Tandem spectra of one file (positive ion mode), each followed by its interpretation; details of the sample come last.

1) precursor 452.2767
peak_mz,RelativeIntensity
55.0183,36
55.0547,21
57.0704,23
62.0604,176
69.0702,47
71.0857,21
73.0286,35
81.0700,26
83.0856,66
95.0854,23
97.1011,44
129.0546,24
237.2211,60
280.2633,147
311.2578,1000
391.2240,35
Fragments: 311.2578 C19H35O3+, 280.2633 C18H34NO+, 237.2211 C16H29O+, 83.0856 C6H11+, 69.0702 C5H9+, 62.0604 C2H8NO+. Fragments are those of a lysophosphatidylethanolamine. Mass fits LPE 16:1, C21H42NO7P, as [M+H]+. Observed at 6.1 min.

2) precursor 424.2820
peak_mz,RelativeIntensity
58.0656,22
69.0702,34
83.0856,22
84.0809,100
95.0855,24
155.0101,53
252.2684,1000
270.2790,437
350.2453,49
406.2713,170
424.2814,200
Peaks explained: 270.2790 C17H36NO+, 252.2684 C17H34N+. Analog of LPE O-16:1; mass difference -14.0157, -CH2. Formula C20H42NO6P, [M+H]+. Most simply one CH2 fewer (demethylated form or lower homolog), position undetermined. Observed at 6.0 min.

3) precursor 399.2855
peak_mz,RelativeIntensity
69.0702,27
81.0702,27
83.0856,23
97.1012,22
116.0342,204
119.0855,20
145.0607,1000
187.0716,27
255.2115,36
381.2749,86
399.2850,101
The ion is C21H39N2O5+. Observed at 6.0 min.

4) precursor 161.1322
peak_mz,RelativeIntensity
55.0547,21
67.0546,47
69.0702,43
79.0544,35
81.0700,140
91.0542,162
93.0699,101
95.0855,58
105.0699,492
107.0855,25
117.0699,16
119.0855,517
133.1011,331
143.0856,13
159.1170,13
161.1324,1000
The ion is C12H17+. Observed at 5.8 min.

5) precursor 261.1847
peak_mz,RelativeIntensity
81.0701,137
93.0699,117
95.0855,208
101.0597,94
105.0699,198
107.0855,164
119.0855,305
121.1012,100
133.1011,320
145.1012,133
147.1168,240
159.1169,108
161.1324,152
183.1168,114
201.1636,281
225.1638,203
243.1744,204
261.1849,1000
Fragments: 201.1636 C15H21+, 147.1168 C11H15+, 133.1011 C10H13+, 119.0855 C9H11+. The ion is C17H25O2+. Observed at 5.8 min.

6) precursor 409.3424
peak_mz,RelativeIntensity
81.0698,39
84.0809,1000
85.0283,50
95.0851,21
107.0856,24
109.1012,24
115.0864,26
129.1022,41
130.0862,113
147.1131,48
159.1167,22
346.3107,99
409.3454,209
Likely formula C24H44N2O3 ([M+H]+, ion C24H45N2O3+). Class: Carboxylic acids and derivatives. Observed at 6.0 min.

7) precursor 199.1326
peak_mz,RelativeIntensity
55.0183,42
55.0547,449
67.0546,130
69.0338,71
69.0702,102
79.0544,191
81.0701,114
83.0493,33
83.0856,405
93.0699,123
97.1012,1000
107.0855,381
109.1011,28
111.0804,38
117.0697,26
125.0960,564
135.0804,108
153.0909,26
The ion is C11H19O3+. Observed at 6.1 min.

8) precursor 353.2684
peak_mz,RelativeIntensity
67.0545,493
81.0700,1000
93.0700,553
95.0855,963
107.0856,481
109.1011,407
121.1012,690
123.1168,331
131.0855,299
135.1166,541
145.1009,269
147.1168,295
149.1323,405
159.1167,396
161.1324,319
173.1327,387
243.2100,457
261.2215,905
C21H36O4, seen as [M+H]+: MG 18:3. The chain is known only by its carbons and double bonds. Belongs to monoacylglycerol. Observed at 5.9 min.

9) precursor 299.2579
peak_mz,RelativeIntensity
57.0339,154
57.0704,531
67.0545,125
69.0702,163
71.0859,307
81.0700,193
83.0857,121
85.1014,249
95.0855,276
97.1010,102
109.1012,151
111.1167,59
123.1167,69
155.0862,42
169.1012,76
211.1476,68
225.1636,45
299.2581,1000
The ion is C18H35O3+. Class: Glycerolipids. Observed at 6.1 min.

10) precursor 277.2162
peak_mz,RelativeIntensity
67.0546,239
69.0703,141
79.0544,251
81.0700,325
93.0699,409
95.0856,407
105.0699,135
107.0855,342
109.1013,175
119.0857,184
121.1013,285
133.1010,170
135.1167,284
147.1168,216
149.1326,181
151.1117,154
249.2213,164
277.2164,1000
Fragments: 107.0855 C8H11+, 95.0856 C7H11+, 93.0699 C7H9+. The ion is C18H29O2+. Observed at 6.0 min.

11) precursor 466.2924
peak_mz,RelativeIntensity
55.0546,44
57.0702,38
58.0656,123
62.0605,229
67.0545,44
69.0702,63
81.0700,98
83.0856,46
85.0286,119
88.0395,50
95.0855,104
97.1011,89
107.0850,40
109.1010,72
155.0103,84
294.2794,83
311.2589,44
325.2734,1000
Fragments: 325.2734 C20H37O3+, 95.0855 C7H11+, 85.0286 C4H5O2+, 81.0700 C6H9+, 62.0605 C2H8NO+, 58.0656 C3H8N+. lysophosphatidylethanolamine; LPE 17:1; C22H44NO7P; [M+H]+. Observed at 6.1 min.

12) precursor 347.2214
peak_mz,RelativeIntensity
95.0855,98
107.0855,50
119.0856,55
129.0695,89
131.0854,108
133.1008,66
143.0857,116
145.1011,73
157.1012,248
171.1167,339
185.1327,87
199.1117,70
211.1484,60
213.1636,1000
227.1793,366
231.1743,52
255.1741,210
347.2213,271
Main product ions: 227.1793 C17H23+, 213.1636 C16H21+, 171.1167 C13H15+, 157.1012 C12H13+. The ion is C21H31O4+. Observed at 6.1 min.

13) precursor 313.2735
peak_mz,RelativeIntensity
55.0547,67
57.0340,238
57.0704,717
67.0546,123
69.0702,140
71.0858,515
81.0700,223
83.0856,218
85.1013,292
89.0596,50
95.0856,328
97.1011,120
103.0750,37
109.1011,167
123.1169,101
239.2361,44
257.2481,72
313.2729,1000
The ion is C19H37O3+. Class: Glycerolipids. Observed at 6.0 min.

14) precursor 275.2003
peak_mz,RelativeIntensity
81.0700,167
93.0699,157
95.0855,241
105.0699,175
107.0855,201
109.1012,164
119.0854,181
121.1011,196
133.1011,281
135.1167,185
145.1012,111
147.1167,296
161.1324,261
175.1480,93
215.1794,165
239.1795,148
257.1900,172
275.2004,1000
Peaks explained: 161.1324 C12H17+, 147.1167 C11H15+, 133.1011 C10H13+. The ion is C18H27O2+. Class: Fatty Acyls. Observed at 5.8 min.

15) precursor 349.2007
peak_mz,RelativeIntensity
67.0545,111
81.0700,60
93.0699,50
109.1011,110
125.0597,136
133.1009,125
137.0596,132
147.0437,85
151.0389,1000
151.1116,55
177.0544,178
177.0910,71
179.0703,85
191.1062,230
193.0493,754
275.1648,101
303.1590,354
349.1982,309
Ion formula probably C20H29O5+. Another ion of the same compound would help confirm this. Observed at 6.1 min.

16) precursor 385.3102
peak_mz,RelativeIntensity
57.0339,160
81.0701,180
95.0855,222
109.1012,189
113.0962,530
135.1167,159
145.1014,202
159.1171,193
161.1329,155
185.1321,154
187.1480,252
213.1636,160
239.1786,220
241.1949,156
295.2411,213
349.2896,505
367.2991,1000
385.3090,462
The ion is C26H41O2+. Class: Steroids and steroid derivatives. Observed at 5.9 min.

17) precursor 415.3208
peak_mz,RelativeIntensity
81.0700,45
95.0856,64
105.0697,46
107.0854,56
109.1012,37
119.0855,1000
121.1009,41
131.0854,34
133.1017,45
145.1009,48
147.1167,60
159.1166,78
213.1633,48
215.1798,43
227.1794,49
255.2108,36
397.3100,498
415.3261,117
Peaks explained: 397.3100 C27H41O2+, 159.1166 C12H15+, 147.1167 C11H15+, 119.0855 C9H11+, 107.0854 C8H11+, 95.0856 C7H11+. The ion is C27H43O3+. Class: Steroids and steroid derivatives. Observed at 5.9 min.

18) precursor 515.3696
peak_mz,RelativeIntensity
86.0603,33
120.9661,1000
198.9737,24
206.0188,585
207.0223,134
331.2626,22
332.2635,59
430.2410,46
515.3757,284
Not annotated. Observed at 6.0 min.

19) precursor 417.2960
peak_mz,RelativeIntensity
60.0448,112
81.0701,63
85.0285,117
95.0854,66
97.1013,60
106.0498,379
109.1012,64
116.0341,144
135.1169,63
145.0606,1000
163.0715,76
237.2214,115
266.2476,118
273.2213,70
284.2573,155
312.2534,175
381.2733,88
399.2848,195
Likely formula C21H40N2O6 ([M+H]+, ion C21H41N2O6+). Class: Carboxylic acids and derivatives. Observed at 6.0 min.
Ranked candidates for C21H40N2O6 [M+H]+: CCCCCCCCCCCCCC(O)CC(=O)NCC(=O)NC(CO)C(=O)O (in silico) (15%); CC(C)CCCCCCCCCCC(O)CC(=O)NCC(=O)NC(CO)C(=O)O (in silico) (6%); other (79%)

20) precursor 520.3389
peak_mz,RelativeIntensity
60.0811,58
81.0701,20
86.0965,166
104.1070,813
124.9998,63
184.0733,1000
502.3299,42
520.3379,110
Fragments are those of a lysophosphatidylcholine. Mass fits LPC 18:2, C26H50NO7P, as [M+H]+. The chain is known only by its carbons and double bonds. Observed at 6.1 min.

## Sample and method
Source given for the study: environmental samples
Instrument: Q Exactive
Run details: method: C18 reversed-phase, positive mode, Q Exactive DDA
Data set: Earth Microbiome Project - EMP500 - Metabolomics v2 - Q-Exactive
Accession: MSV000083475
